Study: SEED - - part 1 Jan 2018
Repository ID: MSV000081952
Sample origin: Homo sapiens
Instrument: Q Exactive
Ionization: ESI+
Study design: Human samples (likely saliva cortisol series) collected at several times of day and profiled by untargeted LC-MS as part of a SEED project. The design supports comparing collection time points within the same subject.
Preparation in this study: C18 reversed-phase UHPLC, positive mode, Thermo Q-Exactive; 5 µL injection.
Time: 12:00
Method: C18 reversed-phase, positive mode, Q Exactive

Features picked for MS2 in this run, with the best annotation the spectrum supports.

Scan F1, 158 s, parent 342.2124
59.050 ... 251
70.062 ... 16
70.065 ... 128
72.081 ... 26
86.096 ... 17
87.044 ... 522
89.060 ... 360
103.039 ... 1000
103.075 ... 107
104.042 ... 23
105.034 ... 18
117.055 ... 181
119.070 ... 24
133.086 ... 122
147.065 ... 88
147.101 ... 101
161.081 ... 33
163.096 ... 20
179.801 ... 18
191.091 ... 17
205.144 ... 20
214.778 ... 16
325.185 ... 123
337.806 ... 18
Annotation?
Main product ions: 103.039 C4H7O3+, 87.044 C4H7O2+. Likely formula C14H28O8 ([M+NH4]+, ion C14H32NO8+). (p = 0.97).
Structure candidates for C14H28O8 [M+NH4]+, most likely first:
- COCCOCCOCCOCCOCCOCC(=O)OC 0.19
- formylmethyl hexaethylene glycol, O=CCOCCOCCOCCOCCOCCOCCO 0.04
- COC(=O)CCOCCOCCOCCOCCOCCO 0.04
- something else 0.73

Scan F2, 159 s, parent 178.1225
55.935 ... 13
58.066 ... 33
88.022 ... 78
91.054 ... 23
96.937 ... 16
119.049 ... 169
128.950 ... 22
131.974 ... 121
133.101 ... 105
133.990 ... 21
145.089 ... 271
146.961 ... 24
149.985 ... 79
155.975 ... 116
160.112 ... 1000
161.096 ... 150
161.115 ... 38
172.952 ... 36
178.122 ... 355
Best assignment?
Likely formula C11H15NO ([M+H]+, ion C11H16NO+). Class: Organooxygen compounds. (p = 0.99)

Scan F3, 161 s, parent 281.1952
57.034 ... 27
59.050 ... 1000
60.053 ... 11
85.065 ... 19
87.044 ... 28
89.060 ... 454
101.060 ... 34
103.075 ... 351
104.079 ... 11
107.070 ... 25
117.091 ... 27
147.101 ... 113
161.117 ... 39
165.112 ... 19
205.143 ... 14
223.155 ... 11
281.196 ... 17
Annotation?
Main product ions: 89.060 C4H9O2+, 59.050 C3H7O+. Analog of 2,5,8,11,14-Pentaoxahexadecan-16-ol (COCCOCCOCCOCCOCCO); mass difference +28.0313, +C2H4. That gives C13H28O6 ([M+H]+). The formula is firmer than the structure.

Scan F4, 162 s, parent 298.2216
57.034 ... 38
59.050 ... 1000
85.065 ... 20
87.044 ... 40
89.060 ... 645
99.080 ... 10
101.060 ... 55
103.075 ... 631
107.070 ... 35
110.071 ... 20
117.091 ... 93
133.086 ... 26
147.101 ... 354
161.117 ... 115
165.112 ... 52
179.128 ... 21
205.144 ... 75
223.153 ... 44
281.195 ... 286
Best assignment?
Peaks explained: 103.075 C5H11O2+, 89.060 C4H9O2+, 59.050 C3H7O+. Likely formula C13H28O6 ([M+NH4]+, ion C13H32NO6+). Class: Organooxygen compounds. (p = 1.00).
Structure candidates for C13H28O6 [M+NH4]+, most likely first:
- COCCOCCCOCCOCCOCCOC (in silico) 0.09
- OCCCOCCCOCCCOCCOCCO (in silico) 0.03
- something else 0.88

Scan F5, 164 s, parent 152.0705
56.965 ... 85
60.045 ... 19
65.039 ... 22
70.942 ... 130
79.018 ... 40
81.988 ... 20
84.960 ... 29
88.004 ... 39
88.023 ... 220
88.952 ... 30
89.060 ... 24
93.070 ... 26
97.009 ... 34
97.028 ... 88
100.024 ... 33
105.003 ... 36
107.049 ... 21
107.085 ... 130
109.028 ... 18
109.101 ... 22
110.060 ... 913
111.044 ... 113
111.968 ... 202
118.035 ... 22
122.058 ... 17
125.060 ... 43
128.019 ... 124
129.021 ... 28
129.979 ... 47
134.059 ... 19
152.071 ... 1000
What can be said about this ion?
Main product ions: 111.044 C6H7O2+, 110.060 C6H8NO+. Likely formula C8H9NO2 ([M+H]+, ion C8H10NO2+). (p = 0.99).
Structure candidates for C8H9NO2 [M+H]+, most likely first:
- 3-Acetamidophenol, CC(=O)Nc1cccc(O)c1 0.36
- Acetaminophen, CC(=O)Nc1ccc(O)cc1 0.25
- N-[(E)-2-(furan-3-yl)ethenyl]acetamide, CC(=O)NC=Cc1ccoc1 0.18
- something else 0.21

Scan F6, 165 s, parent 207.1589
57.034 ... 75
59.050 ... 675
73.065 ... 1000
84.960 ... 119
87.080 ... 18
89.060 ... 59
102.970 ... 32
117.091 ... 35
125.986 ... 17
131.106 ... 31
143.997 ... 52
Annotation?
Fragments: 73.065 C4H9O+, 59.050 C3H7O+. Likely formula C10H22O4 ([M+H]+, ion C10H23O4+). (p = 0.99).
Structure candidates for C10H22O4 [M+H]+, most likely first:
- 3-[3-(3-methoxypropoxy)propoxy]propan-1-ol, COCCCOCCCOCCCO 0.18
- COCC(C)OCC(C)OCC(C)O 0.12
- something else 0.70

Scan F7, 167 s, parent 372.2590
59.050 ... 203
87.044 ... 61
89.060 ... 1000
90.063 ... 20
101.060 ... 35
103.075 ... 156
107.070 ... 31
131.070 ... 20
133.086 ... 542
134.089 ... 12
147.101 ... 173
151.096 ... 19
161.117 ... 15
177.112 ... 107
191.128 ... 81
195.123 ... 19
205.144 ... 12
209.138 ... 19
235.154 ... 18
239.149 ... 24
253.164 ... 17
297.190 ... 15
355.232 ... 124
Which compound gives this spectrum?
Likely formula C16H34O8 ([M+NH4]+, ion C16H38NO8+). Class: Organooxygen compounds. (p = 1.00).
Structure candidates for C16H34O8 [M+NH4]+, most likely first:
- COCCOCCOCCOCCOCCOCCOCCOC 0.08
- CC(O)COC(C)COCCOCCOCCOCCOCCO (in silico) 0.06
- OCCCOCCOCCOCCOCCOCCOCCCO 0.04
- something else 0.82

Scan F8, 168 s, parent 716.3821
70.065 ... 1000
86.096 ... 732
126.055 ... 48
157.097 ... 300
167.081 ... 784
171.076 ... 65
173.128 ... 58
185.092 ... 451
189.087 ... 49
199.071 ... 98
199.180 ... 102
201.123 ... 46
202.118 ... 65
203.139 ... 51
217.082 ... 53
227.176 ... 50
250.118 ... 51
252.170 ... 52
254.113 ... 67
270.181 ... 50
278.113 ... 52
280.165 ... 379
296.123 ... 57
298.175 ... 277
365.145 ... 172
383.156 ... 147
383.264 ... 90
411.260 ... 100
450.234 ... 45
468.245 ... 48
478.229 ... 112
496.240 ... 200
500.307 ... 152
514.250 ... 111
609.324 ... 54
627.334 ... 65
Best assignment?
Likely formula C31H53N7O12 ([M+H]+, ion C31H54N7O12+). Class: Polypeptides. (p = 0.98)

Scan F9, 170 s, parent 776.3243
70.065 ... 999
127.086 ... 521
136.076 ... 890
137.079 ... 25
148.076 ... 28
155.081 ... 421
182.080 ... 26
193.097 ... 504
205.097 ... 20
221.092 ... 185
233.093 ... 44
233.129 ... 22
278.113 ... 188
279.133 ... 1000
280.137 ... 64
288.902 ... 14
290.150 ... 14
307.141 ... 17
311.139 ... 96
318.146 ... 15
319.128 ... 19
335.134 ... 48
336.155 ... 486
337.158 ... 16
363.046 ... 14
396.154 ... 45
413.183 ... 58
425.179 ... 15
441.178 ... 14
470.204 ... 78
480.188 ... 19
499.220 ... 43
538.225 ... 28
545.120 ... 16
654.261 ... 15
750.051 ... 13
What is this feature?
Likely formula C38H45N7O11 ([M+H]+, ion C38H46N7O11+). Class: Polypeptides. (p = 0.97).
Structure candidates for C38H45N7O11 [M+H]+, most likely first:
- NCC(=O)NC(Cc1ccc(O)cc1)C(=O)NCC(=O)NC(Cc1ccc(O)cc1)C(=O)NCC(=O)N1CCCC1C(=O)NC(Cc1ccc(O)cc1)C(=O)O (in silico) 0.18
- something else 0.82

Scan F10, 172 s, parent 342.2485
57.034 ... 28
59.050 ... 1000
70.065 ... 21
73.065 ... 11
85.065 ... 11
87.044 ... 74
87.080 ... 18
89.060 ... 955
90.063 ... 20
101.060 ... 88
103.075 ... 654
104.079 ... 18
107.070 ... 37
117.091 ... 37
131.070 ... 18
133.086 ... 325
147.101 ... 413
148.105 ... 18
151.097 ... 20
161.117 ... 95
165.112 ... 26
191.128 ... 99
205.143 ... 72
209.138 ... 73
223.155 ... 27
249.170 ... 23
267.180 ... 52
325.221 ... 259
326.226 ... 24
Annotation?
Likely formula C15H32O7 ([M+NH4]+, ion C15H36NO7+). Class: Organooxygen compounds. (p = 0.99).
Structure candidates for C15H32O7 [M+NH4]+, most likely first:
- CCOCCOCCOCCOCCOCCOCCOC 0.11
- COCCOCCCOCCOCCOCCOCCOC (in silico) 0.08
- OCCCOCCCOCCCOCCOCCOCCO (in silico) 0.03
- something else 0.78

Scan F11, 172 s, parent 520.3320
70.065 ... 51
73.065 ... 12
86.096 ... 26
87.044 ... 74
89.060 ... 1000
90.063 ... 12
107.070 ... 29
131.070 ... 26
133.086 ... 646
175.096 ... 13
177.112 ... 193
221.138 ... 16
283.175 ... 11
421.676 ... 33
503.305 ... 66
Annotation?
Ion formula C22H50NO12+; adduct and structure open. Class: Organooxygen compounds. (p = 0.98)

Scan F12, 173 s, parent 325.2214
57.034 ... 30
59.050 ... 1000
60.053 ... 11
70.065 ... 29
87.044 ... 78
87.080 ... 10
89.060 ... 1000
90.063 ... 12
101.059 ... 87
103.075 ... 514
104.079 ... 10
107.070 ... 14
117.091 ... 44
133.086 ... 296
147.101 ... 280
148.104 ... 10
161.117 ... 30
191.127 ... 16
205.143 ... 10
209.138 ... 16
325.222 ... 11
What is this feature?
Likely formula C15H32O7 ([M+H]+, ion C15H33O7+). Class: Organooxygen compounds. (p = 0.99).
Structure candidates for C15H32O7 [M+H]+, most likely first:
- OCCCOCCCOCCCOCCOCCOCCO (in silico) 0.06
- CCOCCOCCOCCOCCOCCOCCOC 0.05
- COCCOCCCOCCOCCOCCOCCOC (in silico) 0.03
- something else 0.86
